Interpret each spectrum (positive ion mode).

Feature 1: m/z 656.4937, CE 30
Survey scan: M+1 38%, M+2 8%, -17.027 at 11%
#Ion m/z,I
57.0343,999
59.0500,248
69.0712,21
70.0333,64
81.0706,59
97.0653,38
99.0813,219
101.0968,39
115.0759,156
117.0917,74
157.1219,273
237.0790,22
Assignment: C33H70NO11+; most likely C33H66O11 as [M+NH4]+. No structure assigned. Class: Organooxygen compounds. (p = 0.96). tR 1004 s.
Chance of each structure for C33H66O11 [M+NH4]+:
- 0.10 C=CCOCC(C)OCC(C)OCC(C)OCC(C)OCC(C)OCC(C)OCC(C)OCC(C)OCC(C)OCC(C)O (in silico)
- 0.08 C=CCOC(C)COC(C)COC(C)COC(C)COC(C)COC(C)COC(C)COC(C)COC(C)COC(C)CO (in silico)
- 0.03 CCC(C)(C)C(=O)OCC(C)OCC(C)OCC(C)OCC(C)OCC(C)OCC(C)OCC(C)OCC(C)OCC(C)O
- 0.03 C=CCOCCCOCCCOCCCOCCCOCCCOCCCOCCCOCCCOCCCOCC(C)O
- 0.76 not listed

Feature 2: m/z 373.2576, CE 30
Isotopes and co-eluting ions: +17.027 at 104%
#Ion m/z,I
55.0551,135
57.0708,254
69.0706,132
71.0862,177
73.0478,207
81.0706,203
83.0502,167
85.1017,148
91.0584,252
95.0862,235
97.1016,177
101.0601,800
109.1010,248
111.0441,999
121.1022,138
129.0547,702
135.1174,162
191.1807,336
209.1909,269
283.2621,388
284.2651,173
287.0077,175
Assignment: C20H37O6+; most likely C20H36O6 as [M+H]+. No structure assigned. (p = 0.96). tR 972 s.

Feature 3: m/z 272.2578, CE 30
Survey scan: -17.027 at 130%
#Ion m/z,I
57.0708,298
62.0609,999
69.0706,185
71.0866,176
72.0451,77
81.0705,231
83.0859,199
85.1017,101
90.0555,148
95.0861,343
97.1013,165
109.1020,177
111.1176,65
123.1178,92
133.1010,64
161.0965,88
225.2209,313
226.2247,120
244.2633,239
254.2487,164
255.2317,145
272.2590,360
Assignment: Fragments are those of a N-acylethanolamine. Mass fits NAE 14:0, C16H33NO2, as [M+H]+. tR 1010 s.

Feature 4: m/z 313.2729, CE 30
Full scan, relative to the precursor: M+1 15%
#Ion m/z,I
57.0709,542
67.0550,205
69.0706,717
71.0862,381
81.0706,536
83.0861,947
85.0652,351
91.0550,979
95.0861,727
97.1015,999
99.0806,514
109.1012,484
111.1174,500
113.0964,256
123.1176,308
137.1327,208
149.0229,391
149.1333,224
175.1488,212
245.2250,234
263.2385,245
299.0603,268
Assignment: Composition C19H37O3+; not identified further. Class: Fatty Acyls. (p = 1.00). tR 1015 s.

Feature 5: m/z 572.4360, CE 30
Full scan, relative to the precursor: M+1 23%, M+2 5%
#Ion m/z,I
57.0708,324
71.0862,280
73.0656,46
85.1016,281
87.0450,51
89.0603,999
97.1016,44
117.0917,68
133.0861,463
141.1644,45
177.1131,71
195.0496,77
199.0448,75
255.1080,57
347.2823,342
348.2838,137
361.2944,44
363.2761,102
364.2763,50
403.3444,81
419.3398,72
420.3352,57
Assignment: C28H62NO10+; most likely C28H58O10 as [M+NH4]+. No structure assigned. Class: Organooxygen compounds. (p = 0.94). tR 997 s.
Chance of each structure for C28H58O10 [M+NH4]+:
- 0.53 CCCCCCCCCCOCCOCCOCCOCCOCCOCCOCCOCCOCCO
- 0.04 CC(C)CCCCCCCOCCOCCOCCOCCOCCOCCOCCOCCOCCO
- 0.43 not listed

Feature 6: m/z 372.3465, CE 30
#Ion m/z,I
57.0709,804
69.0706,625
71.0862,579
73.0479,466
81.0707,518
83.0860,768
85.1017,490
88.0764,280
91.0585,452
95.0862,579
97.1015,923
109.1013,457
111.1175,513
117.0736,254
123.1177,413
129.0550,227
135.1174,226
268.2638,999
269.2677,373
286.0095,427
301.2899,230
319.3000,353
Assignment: Composition C22H46NO3+; not identified further. (p = 0.93). tR 992 s.

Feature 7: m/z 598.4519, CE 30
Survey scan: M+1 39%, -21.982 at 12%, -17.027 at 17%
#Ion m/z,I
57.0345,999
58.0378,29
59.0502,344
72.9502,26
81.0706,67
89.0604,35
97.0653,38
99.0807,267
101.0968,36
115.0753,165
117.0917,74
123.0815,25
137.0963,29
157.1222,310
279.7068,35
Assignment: C30H64NO10+; most likely C30H60O10 as [M+NH4]+. No structure assigned. Class: Organooxygen compounds. (p = 0.95). tR 979 s.
Chance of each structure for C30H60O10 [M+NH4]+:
- 0.18 C=CCOCC(C)OCC(C)OCC(C)OCC(C)OCC(C)OCC(C)OCC(C)OCC(C)OCC(C)O (in silico)
- 0.05 C=CCOC(C)COC(C)COC(C)COC(C)COC(C)COC(C)COC(C)COC(C)COC(C)CO (in silico)
- 0.77 not listed

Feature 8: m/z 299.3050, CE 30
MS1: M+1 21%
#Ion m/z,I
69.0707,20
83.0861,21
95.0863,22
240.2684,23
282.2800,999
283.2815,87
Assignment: Composition C18H39N2O+; not identified further. (p = 1.00). tR 958 s.

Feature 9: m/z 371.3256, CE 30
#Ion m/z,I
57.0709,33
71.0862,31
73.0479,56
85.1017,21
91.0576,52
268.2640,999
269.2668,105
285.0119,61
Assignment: Composition C21H43N2O3+; not identified further. (p = 1.00). tR 975 s.

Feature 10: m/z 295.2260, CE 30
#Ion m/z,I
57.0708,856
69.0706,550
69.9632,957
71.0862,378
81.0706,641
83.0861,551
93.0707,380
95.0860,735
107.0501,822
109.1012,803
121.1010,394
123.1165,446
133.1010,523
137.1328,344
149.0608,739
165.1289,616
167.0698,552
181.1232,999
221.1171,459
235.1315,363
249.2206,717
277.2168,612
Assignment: Composition C18H31O3+; not identified further. (p = 1.00). tR 982 s.

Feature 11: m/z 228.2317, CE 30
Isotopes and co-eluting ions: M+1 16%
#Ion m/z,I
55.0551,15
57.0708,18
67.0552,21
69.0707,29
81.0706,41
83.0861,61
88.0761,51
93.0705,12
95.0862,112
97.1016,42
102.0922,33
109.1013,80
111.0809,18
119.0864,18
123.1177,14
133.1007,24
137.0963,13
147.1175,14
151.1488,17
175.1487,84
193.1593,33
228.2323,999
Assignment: C14H30NO+; most likely C14H29NO as [M+H]+. No structure assigned. (p = 0.94). tR 1016 s.
Chance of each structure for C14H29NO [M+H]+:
- 0.27 2-aminotetradec-3-en-1-ol, CCCCCCCCCCC=CC(N)CO
- 0.73 not listed

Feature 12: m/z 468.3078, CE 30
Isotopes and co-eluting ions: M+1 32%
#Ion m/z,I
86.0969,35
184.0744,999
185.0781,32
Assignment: Composition C22H47NO7P+; not identified further. Class: Glycerophospholipids. (p = 1.00). tR 980 s.

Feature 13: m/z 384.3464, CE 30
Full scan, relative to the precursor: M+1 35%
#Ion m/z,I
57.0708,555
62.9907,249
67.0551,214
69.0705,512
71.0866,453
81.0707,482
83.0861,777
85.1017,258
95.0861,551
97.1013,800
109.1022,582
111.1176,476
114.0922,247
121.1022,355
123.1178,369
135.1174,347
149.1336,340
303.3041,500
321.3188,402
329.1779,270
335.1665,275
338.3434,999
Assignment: C23H46NO3+; most likely C23H45NO3 as [M+H]+. No structure assigned. (p = 0.92). tR 993 s.
Chance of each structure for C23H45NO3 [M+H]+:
- 0.14 23-amino-23-oxotricosanoic acid, NC(=O)CCCCCCCCCCCCCCCCCCCCCC(=O)O
- 0.86 not listed

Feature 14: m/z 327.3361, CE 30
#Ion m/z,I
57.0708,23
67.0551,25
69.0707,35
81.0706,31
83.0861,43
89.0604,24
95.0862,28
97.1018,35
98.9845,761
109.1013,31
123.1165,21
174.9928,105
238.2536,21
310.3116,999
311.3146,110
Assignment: Composition C20H43N2O+; not identified further. May be an in-source fragment. (p = 0.95). tR 999 s.

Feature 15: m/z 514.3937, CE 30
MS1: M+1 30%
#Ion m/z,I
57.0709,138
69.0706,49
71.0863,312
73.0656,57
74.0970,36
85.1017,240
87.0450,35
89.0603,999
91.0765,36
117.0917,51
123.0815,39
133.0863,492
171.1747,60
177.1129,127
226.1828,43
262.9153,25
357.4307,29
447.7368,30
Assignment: C25H56NO9+; most likely C25H52O9 as [M+NH4]+. No structure assigned. Class: Organooxygen compounds. (p = 0.96). tR 963 s.
Chance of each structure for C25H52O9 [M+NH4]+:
- 0.46 CCCCCCCCCOCCOCCOCCOCCOCCOCCOCCOCCO
- 0.03 CC(C)CCCCCCOCCOCCOCCOCCOCCOCCOCCOCCO (in silico)
- 0.51 not listed

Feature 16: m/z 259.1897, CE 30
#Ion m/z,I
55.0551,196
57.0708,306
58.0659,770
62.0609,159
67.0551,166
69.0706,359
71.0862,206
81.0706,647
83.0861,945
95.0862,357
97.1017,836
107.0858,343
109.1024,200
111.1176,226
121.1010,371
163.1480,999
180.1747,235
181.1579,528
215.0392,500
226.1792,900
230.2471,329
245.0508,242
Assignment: C14H27O4+; most likely C14H26O4 as [M+H]+. No structure assigned. (p = 0.97). tR 1004 s.

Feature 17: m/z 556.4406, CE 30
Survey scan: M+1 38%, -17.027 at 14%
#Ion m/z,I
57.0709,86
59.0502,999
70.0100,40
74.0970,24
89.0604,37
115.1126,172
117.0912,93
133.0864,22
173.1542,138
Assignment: C28H62NO9+; most likely C28H58O9 as [M+NH4]+. No structure assigned. Class: Organooxygen compounds. (p = 0.96). tR 1005 s.
Chance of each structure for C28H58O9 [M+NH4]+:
- 0.49 CCCCOCC(C)OCC(C)OCC(C)OCC(C)OCC(C)OCC(C)OCC(C)OCC(C)O
- 0.08 CCCCOC(C)COC(C)COC(C)COC(C)COC(C)COC(C)COC(C)COC(C)CO
- 0.43 not listed

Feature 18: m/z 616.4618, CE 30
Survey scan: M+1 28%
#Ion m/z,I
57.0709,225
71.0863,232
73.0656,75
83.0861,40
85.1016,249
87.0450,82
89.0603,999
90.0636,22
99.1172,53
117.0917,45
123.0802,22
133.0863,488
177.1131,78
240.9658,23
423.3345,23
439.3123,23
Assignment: C30H66NO11+; most likely C30H62O11 as [M+NH4]+. No structure assigned. Class: Organooxygen compounds. (p = 0.98). tR 999 s.
Chance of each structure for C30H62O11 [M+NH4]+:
- 0.46 CCCCCCCCCCOCCOCCOCCOCCOCCOCCOCCOCCOCCOCCO
- 0.54 not listed

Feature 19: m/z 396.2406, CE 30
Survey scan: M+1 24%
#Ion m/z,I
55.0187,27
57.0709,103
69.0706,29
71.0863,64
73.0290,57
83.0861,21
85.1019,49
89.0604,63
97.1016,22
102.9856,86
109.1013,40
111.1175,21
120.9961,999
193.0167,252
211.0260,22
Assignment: C18H38NO6S+; most likely C18H34O6S as [M+NH4]+. No structure assigned. Class: Carboxylic acids and derivatives. (p = 0.95). tR 1004 s.
Chance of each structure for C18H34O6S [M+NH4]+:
- 0.17 CCCCCCCCCCCCOC(=O)CCS(=O)(=O)CCC(=O)O (in silico)
- 0.83 not listed

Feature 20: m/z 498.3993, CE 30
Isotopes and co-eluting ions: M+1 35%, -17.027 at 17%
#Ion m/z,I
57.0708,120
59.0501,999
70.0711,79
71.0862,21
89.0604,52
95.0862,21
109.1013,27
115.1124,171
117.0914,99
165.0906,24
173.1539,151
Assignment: C25H56NO8+; most likely C25H52O8 as [M+NH4]+. No structure assigned. Class: Organooxygen compounds. (p = 0.95). tR 981 s.
Chance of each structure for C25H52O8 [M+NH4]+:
- 0.25 CCCCOCC(C)OCC(C)OCC(C)OCC(C)OCC(C)OCC(C)OCC(C)O
- 0.07 CCCCOC(C)COC(C)COC(C)COC(C)COC(C)COC(C)COC(C)CO
- 0.68 not listed

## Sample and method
Organism or sample type: Homo sapiens
MS platform: Agilent 6545 QTOF
Material: breast cancer cells
Extract: 80% methanol
Genotype: KDM2B knockdown (shKDM2B)
Strain: MDA-MB-231
Sample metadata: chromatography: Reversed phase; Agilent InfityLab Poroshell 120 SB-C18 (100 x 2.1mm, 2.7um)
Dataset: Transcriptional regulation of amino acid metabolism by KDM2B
